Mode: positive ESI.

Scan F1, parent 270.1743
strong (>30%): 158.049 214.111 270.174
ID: Ion C12H24N5S+, likely [M+H]+ of C12H23N5S; structure open. Retention time: 9.4 min.
Possible structures for C12H23N5S [M+H]+ (probability): CSc1nc(NC(C)(C)C)nc(NC(C)(C)C)n1 45% | something else 55%
Peak assignments: 270.174: C12H24N5S+ precursor | 214.111: C8H16N5S+ loss of C4H8

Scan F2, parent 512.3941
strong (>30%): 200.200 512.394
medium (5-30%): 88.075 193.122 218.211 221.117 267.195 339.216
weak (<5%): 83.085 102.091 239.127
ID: Tentative composition C29H54NO6+. Retention time: 9.9 min.
Peak assignments: 512.394: C29H54NO6+ precursor | 339.216: C19H31O5+ loss of C10H23NO | 267.195: C16H27O3+ | 239.127: C13H19O4+ | 221.117: C13H17O3+ | 218.211: C12H28NO2+ | 200.200: C12H26NO+ | 193.122: C12H17O2+ | 102.091: C5H12NO+ | 88.075: C4H10NO+

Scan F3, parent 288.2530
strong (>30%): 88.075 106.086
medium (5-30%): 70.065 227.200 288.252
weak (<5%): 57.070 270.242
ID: Putatively Lauryl diethanolamide (C16H33NO3, [M+H]+): CCCCCCCCCCCC(=O)N(CCO)CCO Chain, branch and double-bond positions are not determined. Retention time: 9.6 min.
Peak assignments: 288.252: C16H34NO3+ precursor | 270.242: C16H32NO2+ loss of H2O | 227.200: C14H27O2+ loss of C2H7NO | 106.086: C4H12NO2+ loss of C12H22O | 88.075: C4H10NO+ | 70.065: C4H8N+ | 57.070: C4H9+

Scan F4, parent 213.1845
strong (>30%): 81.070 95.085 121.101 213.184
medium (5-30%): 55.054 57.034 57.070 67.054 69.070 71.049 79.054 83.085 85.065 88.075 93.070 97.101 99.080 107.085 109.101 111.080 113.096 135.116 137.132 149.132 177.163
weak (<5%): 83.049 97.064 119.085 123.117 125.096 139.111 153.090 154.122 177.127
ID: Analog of FA 16:1; mass difference -42.0470, -C3H6. That gives C13H24O2 ([M+H]+). Reads as C3H6 fewer (shorter chain). The link is tentative. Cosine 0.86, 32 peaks. Retention time: 9.7 min.
Peak assignments: 213.184: C13H25O2+ precursor | 177.163: C13H21+ loss of 2 H2O | 149.132: C11H17+ loss of C2H8O2 | 139.111: C9H15O+ loss of C4H10O | 137.132: C10H17+ loss of C3H8O2 | 135.116: C10H15+ loss of C3H10O2 | 125.096: C8H13O+ loss of C5H12O | 123.117: C9H15+ loss of C4H10O2 | 113.096: C7H13O+ loss of C6H12O | 111.080: C7H11O+ loss of C6H14O | 109.101: C8H13+ loss of C5H12O2 | 107.085: C8H11+ loss of C5H14O2 | 99.080: C6H11O+ loss of C7H14O | 97.101: C7H13+ loss of C6H12O2 | 97.064: C6H9O+ loss of C7H16O | 95.085: C7H11+ loss of C6H14O2 | 93.070: C7H9+ loss of C6H16O2 | 85.065: C5H9O+ loss of C8H16O | 83.085: C6H11+ loss of C7H14O2 | 83.049: C5H7O+ loss of C8H18O | 81.070: C6H9+ loss of C7H16O2 | 79.054: C6H7+ loss of C7H18O2 | 71.049: C4H7O+ loss of C9H18O | 69.070: C5H9+ loss of C8H16O2 | 67.054: C5H7+ loss of C8H18O2 | 57.070: C4H9+ loss of C9H16O2 | 57.034: C3H5O+ loss of C10H20O | 55.054: C4H7+ loss of C9H18O2

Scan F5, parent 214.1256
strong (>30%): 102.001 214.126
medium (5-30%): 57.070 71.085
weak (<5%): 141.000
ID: The ion is C11H20NOS+. Retention time: 9.7 min.
Peak assignments: 214.126: C11H20NOS+ precursor | 102.001: C3H4NOS+ loss of C8H16 | 71.085: C5H11+ loss of C6H9NOS | 57.070: C4H9+ loss of C7H11NOS

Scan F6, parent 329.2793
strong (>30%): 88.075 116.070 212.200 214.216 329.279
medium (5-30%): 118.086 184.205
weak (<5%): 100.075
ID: The ion is C18H37N2O3+. Retention time: 9.3 min.
Peak assignments: 329.279: C18H37N2O3+ precursor | 214.216: C13H28NO+ loss of C5H9NO2 | 212.200: C13H26NO+ loss of C5H11NO2 | 184.205: C12H26N+ loss of C6H11NO3 | 118.086: C5H12NO2+ | 116.070: C5H10NO2+ | 100.075: C5H10NO+ | 88.075: C4H10NO+

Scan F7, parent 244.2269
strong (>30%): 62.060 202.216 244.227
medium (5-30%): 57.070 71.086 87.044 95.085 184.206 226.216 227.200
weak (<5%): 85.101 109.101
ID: NAE 12:0, C14H29NO2, [M+H]+; N-acylethanolamine by its class-specific fragments. Retention time: 9.8 min.
Peak assignments: 244.227: C14H30NO2+ precursor | 227.200: C14H27O2+ loss of NH3 | 226.216: C14H28NO+ loss of H2O | 202.216: C12H28NO+ loss of C2H2O | 184.206: C12H26N+ loss of C2H4O2 | 95.085: C7H11+ loss of C7H19NO2 | 87.044: C4H7O2+ loss of C10H23N | 85.101: C6H13+ loss of C8H17NO2 | 71.086: C5H11+ loss of C9H19NO2 | 62.060: C2H8NO+ loss of C12H22O | 57.070: C4H9+ loss of C10H21NO2

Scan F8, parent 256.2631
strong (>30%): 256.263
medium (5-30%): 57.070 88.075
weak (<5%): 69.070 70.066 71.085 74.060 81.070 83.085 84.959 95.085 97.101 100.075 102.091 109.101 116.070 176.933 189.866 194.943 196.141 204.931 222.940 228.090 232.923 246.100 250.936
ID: Ion C16H34NO+, likely [M+H]+ of C16H33NO; structure open. Retention time: 9.6 min.
Possible structures for C16H33NO [M+H]+ (probability): Palmitamide, CCCCCCCCCCCCCCCC(N)=O 26% | something else 74%
Peak assignments: 256.263: C16H34NO+ precursor | 109.101: C8H13+ loss of C8H21NO | 102.091: C5H12NO+ loss of C11H22 | 100.075: C5H10NO+ loss of C11H24 | 97.101: C7H13+ loss of C9H21NO | 95.085: C7H11+ loss of C9H23NO | 88.075: C4H10NO+ loss of C12H24 | 83.085: C6H11+ loss of C10H23NO | 81.070: C6H9+ loss of C10H25NO | 74.060: C3H8NO+ loss of C13H26 | 71.085: C5H11+ loss of C11H23NO | 70.066: C4H8N+ loss of C12H26O | 69.070: C5H9+ loss of C11H25NO | 57.070: C4H9+ loss of C12H25NO

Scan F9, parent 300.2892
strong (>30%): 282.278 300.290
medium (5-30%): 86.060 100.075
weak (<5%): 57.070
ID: C18H37NO2, [M+H]+: SPB 18:1;O2 or an isomer (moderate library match). Retention time: 9.7 min.
Peak assignments: 300.290: C18H38NO2+ precursor | 282.278: C18H36NO+ loss of H2O | 57.070: C4H9+

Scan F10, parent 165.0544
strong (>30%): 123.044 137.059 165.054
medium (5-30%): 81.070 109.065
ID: The ion is C9H9O3+. Retention time: 9.1 min.
Peak assignments: 165.054: C9H9O3+ precursor | 137.059: C8H9O2+ loss of CO | 123.044: C7H7O2+ loss of C2H2O | 109.065: C7H9O+ loss of C2O2 | 81.070: C6H9+ loss of C3O3

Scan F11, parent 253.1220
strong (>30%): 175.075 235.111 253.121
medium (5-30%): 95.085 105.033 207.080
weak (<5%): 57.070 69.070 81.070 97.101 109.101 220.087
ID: Ion C17H17O2+, likely [M+H]+ of C17H16O2; structure open. Retention time: 9.9 min.
Peak assignments: 253.121: C17H17O2+ precursor | 235.111: C17H15O+ loss of H2O | 207.080: C15H11O+ loss of C2H6O | 175.075: C11H11O2+ loss of C6H6 | 105.033: C7H5O+ loss of C10H12O | 95.085: C7H11+ loss of C10H6O2 | 81.070: C6H9+ loss of C11H8O2 | 57.070: C4H9+ loss of C13H8O2

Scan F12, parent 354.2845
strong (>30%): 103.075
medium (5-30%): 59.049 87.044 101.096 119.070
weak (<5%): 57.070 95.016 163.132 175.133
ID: Ion C17H40NO6+, likely [M+NH4]+ of C17H36O6; structure open. Retention time: 9.9 min.
Possible structures for C17H36O6 [M+NH4]+ (probability): CCCCOCCOCCOCOCCOCCOCCCC 42% | something else 58%
Peak assignments: 119.070: C5H11O3+ | 103.075: C5H11O2+ | 101.096: C6H13O+ | 87.044: C4H7O2+ | 59.049: C3H7O+

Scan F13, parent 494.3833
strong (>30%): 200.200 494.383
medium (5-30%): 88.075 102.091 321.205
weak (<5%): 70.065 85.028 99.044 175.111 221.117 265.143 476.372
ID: Ion C29H52NO5+, likely [M+H]+ of C29H51NO5; structure open. Retention time: 9.9 min.
Peak assignments: 494.383: C29H52NO5+ precursor | 476.372: C29H50NO4+ loss of H2O | 321.205: C19H29O4+ loss of C10H23NO | 265.143: C15H21O4+ | 200.200: C12H26NO+ | 102.091: C5H12NO+ | 99.044: C5H7O2+ | 88.075: C4H10NO+ | 85.028: C4H5O2+

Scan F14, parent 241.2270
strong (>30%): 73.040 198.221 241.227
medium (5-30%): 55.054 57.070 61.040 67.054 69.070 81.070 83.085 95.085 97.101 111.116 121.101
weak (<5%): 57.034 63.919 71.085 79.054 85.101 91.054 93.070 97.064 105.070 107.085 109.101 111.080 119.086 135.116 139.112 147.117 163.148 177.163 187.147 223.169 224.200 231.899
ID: Ion C14H29N2O+, likely [M+H]+ of C14H28N2O; structure open. Retention time: 9.3 min.
Possible structures for C14H28N2O [M+H]+ (probability): 5,5-dipentyl-1,3-diazinan-2-one, CCCCCC1(CCCCC)CNC(=O)NC1 8% | 4-undecylimidazolidin-2-one, CCCCCCCCCCCC1CNC(=O)N1 8% | something else 84%
Peak assignments: 241.227: C14H29N2O+ precursor | 224.200: C14H26NO+ loss of NH3 | 198.221: C13H28N+ loss of HNCO | 177.163: C13H21+ loss of CH8N2O | 163.148: C12H19+ loss of C2H10N2O | 121.101: C9H13+ loss of C5H16N2O | 111.116: C8H15+ loss of C6H14N2O | 111.080: C7H11O+ loss of C7H18N2 | 109.101: C8H13+ loss of C6H16N2O | 107.085: C8H11+ loss of C6H18N2O | 97.101: C7H13+ loss of C7H16N2O | 97.064: C6H9O+ loss of C8H20N2 | 95.085: C7H11+ loss of C7H18N2O | 93.070: C7H9+ loss of C7H20N2O | 91.054: C7H7+ loss of C7H22N2O | 83.085: C6H11+ loss of C8H18N2O | 81.070: C6H9+ loss of C8H20N2O | 79.054: C6H7+ loss of C8H22N2O | 73.040: C2H5N2O+ loss of C12H24 | 71.085: C5H11+ loss of C9H18N2O | 69.070: C5H9+ loss of C9H20N2O | 67.054: C5H7+ loss of C9H22N2O | 57.070: C4H9+ loss of C10H20N2O | 55.054: C4H7+ loss of C10H22N2O

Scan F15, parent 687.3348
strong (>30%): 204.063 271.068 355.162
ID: The ion is C36H48N4NaO8+. Retention time: 9.8 min.
Peak assignments: 271.068: C12H12N2NaO4+ | 204.063: C9H11NNaO3+

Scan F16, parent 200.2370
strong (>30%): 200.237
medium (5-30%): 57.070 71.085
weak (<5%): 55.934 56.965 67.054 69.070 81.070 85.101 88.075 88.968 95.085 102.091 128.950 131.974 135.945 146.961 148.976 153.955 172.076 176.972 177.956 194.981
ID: The ion is C13H30N+. Retention time: 9.1 min.
Peak assignments: 200.237: C13H30N+ precursor | 85.101: C6H13+ loss of C7H17N | 71.085: C5H11+ loss of C8H19N | 57.070: C4H9+ loss of C9H21N

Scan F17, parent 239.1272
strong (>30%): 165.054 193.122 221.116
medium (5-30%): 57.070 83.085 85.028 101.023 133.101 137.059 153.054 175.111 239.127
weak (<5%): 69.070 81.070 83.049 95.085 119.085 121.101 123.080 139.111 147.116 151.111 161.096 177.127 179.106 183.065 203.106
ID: Level 3: related to the [M+H-H2O]+ ion of 5-(6-Methyl-6-hydroxyheptyl)furan-2(5H)-one, CC(C)(O)CCCCCC1C=CC(=O)O1, with +CO2 (+43.9898 Da). Ion formula C13H19O4+. The formula is firmer than the structure. Retention time: 9.6 min.
Peak assignments: 239.127: C13H19O4+ precursor | 221.116: C13H17O3+ loss of H2O | 203.106: C13H15O2+ loss of 2 H2O | 193.122: C12H17O2+ loss of CH2O2 | 183.065: C9H11O4+ loss of C4H8 | 179.106: C11H15O2+ loss of C2H4O2 | 177.127: C12H17O+ loss of CH2O3 | 165.054: C9H9O3+ loss of C4H10O | 153.054: C8H9O3+ loss of C5H10O | 147.116: C11H15+ loss of C2H4O4 | 137.059: C8H9O2+ loss of C5H10O2 | 133.101: C10H13+ loss of C3H6O4 | 121.101: C9H13+ loss of C4H6O4 | 119.085: C9H11+ loss of C4H8O4 | 101.023: C4H5O3+ loss of C9H14O | 95.085: C7H11+ loss of C6H8O4 | 83.085: C6H11+ loss of C7H8O4 | 83.049: C5H7O+ loss of C8H12O3 | 81.070: C6H9+ loss of C7H10O4 | 69.070: C5H9+ loss of C8H10O4 | 57.070: C4H9+ loss of C9H10O4

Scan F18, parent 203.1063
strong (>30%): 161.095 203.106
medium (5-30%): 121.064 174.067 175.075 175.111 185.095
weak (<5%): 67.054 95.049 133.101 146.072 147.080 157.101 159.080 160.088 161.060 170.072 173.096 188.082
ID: The ion is C13H15O2+. Retention time: 9.1 min.
Peak assignments: 203.106: C13H15O2+ precursor | 185.095: C13H13O+ loss of H2O | 175.111: C12H15O+ loss of CO | 175.075: C11H11O2+ loss of C2H4 | 174.067: C11H10O2+• | 173.096: C12H13O+ loss of CH2O | 161.095: C11H13O+ loss of C2H2O | 161.060: C10H9O2+ loss of C3H6 | 159.080: C11H11O+ loss of C2H4O | 157.101: C12H13+ loss of CH2O2 | 147.080: C10H11O+ loss of C3H4O | 133.101: C10H13+ loss of C3H2O2 | 121.064: C8H9O+ loss of C5H6O | 95.049: C6H7O+ loss of C7H8O

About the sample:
Run type: blank
Method: laboratory 16
Dataset: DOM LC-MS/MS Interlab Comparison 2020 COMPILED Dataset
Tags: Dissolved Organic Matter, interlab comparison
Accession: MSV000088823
